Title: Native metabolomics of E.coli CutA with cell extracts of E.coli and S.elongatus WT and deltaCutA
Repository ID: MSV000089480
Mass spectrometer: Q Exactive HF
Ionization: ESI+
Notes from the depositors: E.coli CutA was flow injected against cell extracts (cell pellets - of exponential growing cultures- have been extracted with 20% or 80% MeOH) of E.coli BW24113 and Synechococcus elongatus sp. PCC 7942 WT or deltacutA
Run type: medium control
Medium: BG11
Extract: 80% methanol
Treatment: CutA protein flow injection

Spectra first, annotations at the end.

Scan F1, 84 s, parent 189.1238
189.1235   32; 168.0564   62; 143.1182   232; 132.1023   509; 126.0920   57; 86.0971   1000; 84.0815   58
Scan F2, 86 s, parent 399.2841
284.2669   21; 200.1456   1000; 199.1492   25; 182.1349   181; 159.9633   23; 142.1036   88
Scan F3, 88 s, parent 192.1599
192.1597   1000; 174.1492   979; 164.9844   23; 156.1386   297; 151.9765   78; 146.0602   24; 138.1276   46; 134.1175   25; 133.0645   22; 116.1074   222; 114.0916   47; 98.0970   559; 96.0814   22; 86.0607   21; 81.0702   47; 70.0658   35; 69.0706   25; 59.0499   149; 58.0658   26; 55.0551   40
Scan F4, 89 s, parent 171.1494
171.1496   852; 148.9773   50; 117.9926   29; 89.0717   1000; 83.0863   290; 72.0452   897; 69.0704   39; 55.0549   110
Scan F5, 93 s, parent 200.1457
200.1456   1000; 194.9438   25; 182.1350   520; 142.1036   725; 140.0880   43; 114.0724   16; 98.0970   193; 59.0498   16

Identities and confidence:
F1 (189.1238): Ion C8H17N2O3+, likely [M+H]+ of C8H16N2O3; structure open. Class: Carboxylic acids and derivatives.
Structure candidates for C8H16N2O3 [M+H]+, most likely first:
  Gly-Ile, CCC(C)C(NC(=O)CN)C(=O)O: 15%
  Gly-Leu, CC(C)CC(NC(=O)CN)C(=O)O: 12%
  other: 73%
Assigned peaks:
  84.0815 C5H10N+
  86.0971 C5H12N+
  126.0920 C7H12NO+
  132.1023 C6H14NO2+
  143.1182 C7H15N2O+
  189.1235 C8H17N2O3+ precursor
F2 (399.2841): No annotation.
F3 (192.1599): Level 2: Triisopropanolamine | C9H21NO3 | [M+H]+ | CC(O)CN(CC(C)O)CC(C)O.
Assigned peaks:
  59.0499 C3H7O+
  81.0702 C6H9+
  96.0814 C6H10N+
  98.0970 C6H12N+
  114.0916 C6H12NO+
  116.1074 C6H14NO+
  138.1276 C9H16N+
  156.1386 C9H18NO+
  174.1492 C9H20NO2+
  192.1597 C9H22NO3+ precursor
F4 (171.1494): Ion C9H19N2O+, likely [M+H]+ of C9H18N2O; structure open.
Structure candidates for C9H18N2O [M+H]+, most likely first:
  3-Cyclohexyl-1,1-dimethylurea, CN(C)C(=O)NC1CCCCC1: 28%
  other: 72%
Assigned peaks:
  55.0549 C4H7+
  72.0452 C3H6NO+
  83.0863 C6H11+
  89.0717 C3H9N2O+
  171.1496 C9H19N2O+ precursor
F5 (200.1457): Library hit: Triisopropanolamine borate; C9H18BNO3; [M+H]+; CC1CN2CC(C)OB(O1)OC(C)C2.
